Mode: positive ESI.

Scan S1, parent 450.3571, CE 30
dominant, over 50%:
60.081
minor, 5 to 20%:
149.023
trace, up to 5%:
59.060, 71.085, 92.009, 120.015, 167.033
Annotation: The ion is C27H48NO4+. (p = 0.97). Eluted at 19.0 min.
Peak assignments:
- 149.023: C8H5O3+
- 60.081: C3H10N+

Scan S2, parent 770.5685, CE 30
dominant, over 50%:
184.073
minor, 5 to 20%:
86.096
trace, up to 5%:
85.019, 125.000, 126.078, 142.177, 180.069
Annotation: The ion is C43H81NO8P+. Likely class: Glycerophospholipids. (p = 1.00). Eluted at 19.0 min.
Peak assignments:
- 184.073: C5H15NO4P+
- 86.096: C5H12N+

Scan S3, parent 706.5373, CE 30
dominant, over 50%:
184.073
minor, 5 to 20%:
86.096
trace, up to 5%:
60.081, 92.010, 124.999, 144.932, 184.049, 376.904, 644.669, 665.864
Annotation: Level 3: PC 30:0 | C38H76NO8P | [M+H]+. Eluted at 19.0 min.
Peak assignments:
- 184.073: C5H15NO4P+
- 86.096: C5H12N+

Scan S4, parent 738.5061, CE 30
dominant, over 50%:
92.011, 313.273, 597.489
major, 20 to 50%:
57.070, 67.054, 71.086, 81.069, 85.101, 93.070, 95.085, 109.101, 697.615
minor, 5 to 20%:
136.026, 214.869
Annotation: Fragments are those of a phosphatidylethanolamine. Mass fits PE 36:5, C41H72NO8P, as [M+H]+. Eluted at 19.0 min.
Peak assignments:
- 313.273: C19H37O3+
- 109.101: C8H13+
- 95.085: C7H11+
- 93.070: C7H9+
- 85.101: C6H13+
- 81.069: C6H9+
- 71.086: C5H11+
- 67.054: C5H7+
- 57.070: C4H9+

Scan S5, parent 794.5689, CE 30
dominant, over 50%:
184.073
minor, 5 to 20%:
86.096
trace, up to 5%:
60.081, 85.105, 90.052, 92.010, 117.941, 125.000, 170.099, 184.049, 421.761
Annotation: The ion is C45H81NO8P+. Likely class: Glycerophospholipids. (p = 1.00). Eluted at 19.0 min.
Peak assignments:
- 184.073: C5H15NO4P+
- 86.096: C5H12N+

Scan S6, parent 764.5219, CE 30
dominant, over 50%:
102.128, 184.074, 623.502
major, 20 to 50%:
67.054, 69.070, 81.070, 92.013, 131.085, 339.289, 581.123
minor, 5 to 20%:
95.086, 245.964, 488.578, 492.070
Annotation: The ion is C43H75NO8P+. Likely class: Glycerophospholipids. (p = 1.00). Eluted at 19.0 min.
Peak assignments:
- 623.502: C41H67O4+
- 339.289: C21H39O3+
- 184.074: C5H15NO4P+
- 131.085: C10H11+
- 102.128: C6H16N+
- 95.086: C7H11+
- 81.070: C6H9+
- 69.070: C5H9+
- 67.054: C5H7+

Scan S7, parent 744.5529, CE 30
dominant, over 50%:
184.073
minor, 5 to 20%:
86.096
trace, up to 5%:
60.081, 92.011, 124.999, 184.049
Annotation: The ion is C41H79NO8P+. Likely class: Glycerophospholipids. (p = 1.00). Eluted at 19.0 min.
Peak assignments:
- 184.073: C5H15NO4P+
- 86.096: C5H12N+

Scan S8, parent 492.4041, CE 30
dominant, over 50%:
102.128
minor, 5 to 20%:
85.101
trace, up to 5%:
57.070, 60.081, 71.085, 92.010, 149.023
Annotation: Ion formula probably C30H54NO4+. (p = 0.81). Eluted at 19.1 min.
Peak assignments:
- 85.101: C6H13+

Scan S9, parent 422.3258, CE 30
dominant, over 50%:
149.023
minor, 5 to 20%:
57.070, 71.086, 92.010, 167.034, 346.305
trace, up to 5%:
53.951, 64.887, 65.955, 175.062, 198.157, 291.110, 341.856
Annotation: Ion C25H44NO4+, likely [M+NH4]+ of C25H40O4; structure open. Likely class: Benzene and substituted derivatives. (p = 0.92). Eluted at 19.1 min.
Peak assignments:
- 167.034: C8H7O4+
- 149.023: C8H5O3+
- 71.086: C5H11+
- 57.070: C4H9+

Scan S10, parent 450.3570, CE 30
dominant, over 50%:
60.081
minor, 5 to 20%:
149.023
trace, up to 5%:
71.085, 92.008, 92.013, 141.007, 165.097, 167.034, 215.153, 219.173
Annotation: The ion is C27H48NO4+. (p = 0.97). Eluted at 19.1 min.
Peak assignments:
- 149.023: C8H5O3+
- 60.081: C3H10N+

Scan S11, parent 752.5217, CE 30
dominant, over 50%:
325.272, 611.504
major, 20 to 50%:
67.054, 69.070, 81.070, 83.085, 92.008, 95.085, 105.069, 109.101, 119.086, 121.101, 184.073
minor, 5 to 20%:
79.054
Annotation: The ion is C42H75NO8P+. Likely class: Glycerophospholipids. (p = 0.98). Eluted at 19.1 min.
Peak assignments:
- 325.272: C20H37O3+
- 184.073: C5H15NO4P+
- 121.101: C9H13+
- 119.086: C9H11+
- 109.101: C8H13+
- 105.069: C8H9+
- 95.085: C7H11+
- 83.085: C6H11+
- 81.070: C6H9+
- 79.054: C6H7+
- 69.070: C5H9+
- 67.054: C5H7+

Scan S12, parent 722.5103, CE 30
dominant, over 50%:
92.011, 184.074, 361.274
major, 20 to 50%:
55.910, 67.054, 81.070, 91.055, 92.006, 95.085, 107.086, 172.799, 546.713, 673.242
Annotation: Ion formula probably C41H73NO7P+. Likely class: Glycerophospholipids. (p = 0.66). Eluted at 19.1 min.
Peak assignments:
- 361.274: C23H37O3+
- 184.074: C5H15NO4P+
- 107.086: C8H11+
- 95.085: C7H11+
- 91.055: C7H7+
- 81.070: C6H9+
- 67.054: C5H7+

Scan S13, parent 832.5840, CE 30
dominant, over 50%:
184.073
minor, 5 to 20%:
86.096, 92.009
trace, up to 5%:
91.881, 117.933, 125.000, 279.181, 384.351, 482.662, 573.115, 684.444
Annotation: phosphatidylcholine; PC 40:7; C48H82NO8P; [M+H]+. Eluted at 19.1 min.
Peak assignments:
- 184.073: C5H15NO4P+
- 125.000: C2H6O4P+
- 86.096: C5H12N+

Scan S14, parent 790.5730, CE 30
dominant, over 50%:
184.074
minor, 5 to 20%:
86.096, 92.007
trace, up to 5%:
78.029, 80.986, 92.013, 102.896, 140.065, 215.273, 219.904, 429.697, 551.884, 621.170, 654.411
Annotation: ether phosphatidylcholine; PC O-38:7; C46H80NO7P; [M+H]+. Sum composition; the individual chains are not resolved. Eluted at 19.1 min.
Peak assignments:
- 184.074: C5H15NO4P+
- 86.096: C5H12N+

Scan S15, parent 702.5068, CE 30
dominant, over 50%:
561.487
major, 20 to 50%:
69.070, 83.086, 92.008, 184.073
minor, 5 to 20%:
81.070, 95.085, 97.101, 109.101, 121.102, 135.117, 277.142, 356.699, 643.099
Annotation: The ion is C38H73NO8P+. Likely class: Glycerophospholipids. (p = 1.00). Eluted at 19.1 min.
Peak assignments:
- 561.487: C36H65O4+
- 277.142: C16H21O4+
- 184.073: C5H15NO4P+
- 135.117: C10H15+
- 121.102: C9H13+
- 109.101: C8H13+
- 97.101: C7H13+
- 95.085: C7H11+
- 83.086: C6H11+
- 81.070: C6H9+
- 69.070: C5H9+

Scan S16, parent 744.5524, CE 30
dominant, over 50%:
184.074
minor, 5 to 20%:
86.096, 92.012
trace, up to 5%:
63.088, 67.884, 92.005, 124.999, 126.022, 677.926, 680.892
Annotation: The ion is C41H79NO8P+. Likely class: Glycerophospholipids. (p = 1.00). Eluted at 19.1 min.
Peak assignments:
- 184.074: C5H15NO4P+
- 86.096: C5H12N+

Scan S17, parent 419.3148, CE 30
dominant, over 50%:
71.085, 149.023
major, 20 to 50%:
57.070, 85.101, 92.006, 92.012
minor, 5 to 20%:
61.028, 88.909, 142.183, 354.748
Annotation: The ion is C26H43O4+. Likely class: Benzene and substituted derivatives. (p = 1.00). Eluted at 19.1 min.
Peak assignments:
- 149.023: C8H5O3+
- 85.101: C6H13+
- 71.085: C5H11+
- 61.028: C2H5O2+
- 57.070: C4H9+

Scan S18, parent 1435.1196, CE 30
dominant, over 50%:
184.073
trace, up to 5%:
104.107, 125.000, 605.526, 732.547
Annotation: No confident match or formula. Eluted at 19.2 min.

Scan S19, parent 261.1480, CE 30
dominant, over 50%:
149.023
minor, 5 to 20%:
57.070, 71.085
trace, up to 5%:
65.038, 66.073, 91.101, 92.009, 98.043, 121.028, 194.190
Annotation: The ion is C16H21O3+. Likely class: Benzene and substituted derivatives. (p = 1.00). Eluted at 19.2 min.
Peak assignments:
- 149.023: C8H5O3+
- 121.028: C7H5O2+
- 71.085: C5H11+
- 57.070: C4H9+

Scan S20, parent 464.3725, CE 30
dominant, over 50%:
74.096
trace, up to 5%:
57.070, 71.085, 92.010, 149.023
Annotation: Ion formula probably C28H50NO4+. (p = 0.78). Eluted at 19.2 min.
Peak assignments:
- 74.096: C4H12N+
- 57.070: C4H9+

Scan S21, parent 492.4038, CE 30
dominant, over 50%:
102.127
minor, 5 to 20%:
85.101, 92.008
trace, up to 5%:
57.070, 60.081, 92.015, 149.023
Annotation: Ion formula probably C30H54NO4+. (p = 0.81). Eluted at 19.2 min.
Peak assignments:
- 85.101: C6H13+

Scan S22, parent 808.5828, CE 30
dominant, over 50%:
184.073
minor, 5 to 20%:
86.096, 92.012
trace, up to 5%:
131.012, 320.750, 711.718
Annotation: phosphatidylcholine; PC 38:5; C46H82NO8P; [M+H]+. Eluted at 19.2 min.
Peak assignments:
- 184.073: C5H15NO4P+
- 86.096: C5H12N+

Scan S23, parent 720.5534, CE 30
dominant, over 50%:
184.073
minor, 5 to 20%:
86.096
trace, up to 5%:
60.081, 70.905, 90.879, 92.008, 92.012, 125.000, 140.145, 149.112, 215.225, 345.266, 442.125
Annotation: [M+H]+ of PC 31:0, C39H78NO8P (rule-based lipid annotation). Eluted at 19.2 min.
Peak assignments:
- 184.073: C5H15NO4P+
- 86.096: C5H12N+

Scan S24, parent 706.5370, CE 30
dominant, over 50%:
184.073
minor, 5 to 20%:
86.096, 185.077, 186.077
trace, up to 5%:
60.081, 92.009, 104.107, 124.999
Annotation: Fragments are those of a phosphatidylcholine. Mass fits PC 30:0, C38H76NO8P, as [M+H]+. Eluted at 19.2 min.
Peak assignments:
- 184.073: C5H15NO4P+
- 86.096: C5H12N+

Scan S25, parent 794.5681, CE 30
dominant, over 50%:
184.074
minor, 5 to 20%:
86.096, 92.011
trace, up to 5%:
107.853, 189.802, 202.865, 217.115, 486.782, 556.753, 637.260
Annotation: The ion is C45H81NO8P+. Likely class: Glycerophospholipids. (p = 1.00). Eluted at 19.2 min.
Peak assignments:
- 184.074: C5H15NO4P+
- 86.096: C5H12N+

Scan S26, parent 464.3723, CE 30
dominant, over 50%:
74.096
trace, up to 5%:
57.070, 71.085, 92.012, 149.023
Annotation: Ion formula probably C28H50NO4+. (p = 0.78). Eluted at 19.3 min.
Peak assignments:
- 149.023: C8H5O3+
- 74.096: C4H12N+
- 57.070: C4H9+

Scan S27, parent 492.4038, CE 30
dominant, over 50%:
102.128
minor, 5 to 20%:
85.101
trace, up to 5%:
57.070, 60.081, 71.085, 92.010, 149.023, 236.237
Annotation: Ion formula probably C30H54NO4+. (p = 0.81). Eluted at 19.3 min.
Peak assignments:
- 85.101: C6H13+

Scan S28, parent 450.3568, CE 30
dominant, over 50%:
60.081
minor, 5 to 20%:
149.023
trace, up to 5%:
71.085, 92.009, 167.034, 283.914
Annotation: The ion is C27H48NO4+. (p = 0.97). Eluted at 19.3 min.
Peak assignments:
- 149.023: C8H5O3+
- 60.081: C3H10N+

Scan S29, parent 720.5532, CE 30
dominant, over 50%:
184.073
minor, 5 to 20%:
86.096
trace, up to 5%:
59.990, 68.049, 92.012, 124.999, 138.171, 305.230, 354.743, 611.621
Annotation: Lipid: PC 31:0 (C39H78NO8P, [M+H]+). Eluted at 19.3 min.
Peak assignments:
- 184.073: C5H15NO4P+
- 86.096: C5H12N+

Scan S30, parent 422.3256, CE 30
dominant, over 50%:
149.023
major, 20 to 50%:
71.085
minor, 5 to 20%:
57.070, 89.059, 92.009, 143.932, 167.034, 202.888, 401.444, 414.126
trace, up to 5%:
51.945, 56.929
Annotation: Ion C25H44NO4+, likely [M+NH4]+ of C25H40O4; structure open. Likely class: Benzene and substituted derivatives. (p = 0.92). Eluted at 19.3 min.
Peak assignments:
- 167.034: C8H7O4+
- 149.023: C8H5O3+
- 71.085: C5H11+
- 57.070: C4H9+

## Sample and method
Species: Mus musculus
Mass spectrometer: Thermo Q Exactive Orbitrap
Treatment: branched-chain fatty acid mix (iso-FA 16:0, iso-FA 17:0, anteiso-FA 17:0)
Genotype: wild type
Strain: 3T3-L1
Dose: 100 uM
Material: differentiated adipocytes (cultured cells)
Time: 96 h
Title: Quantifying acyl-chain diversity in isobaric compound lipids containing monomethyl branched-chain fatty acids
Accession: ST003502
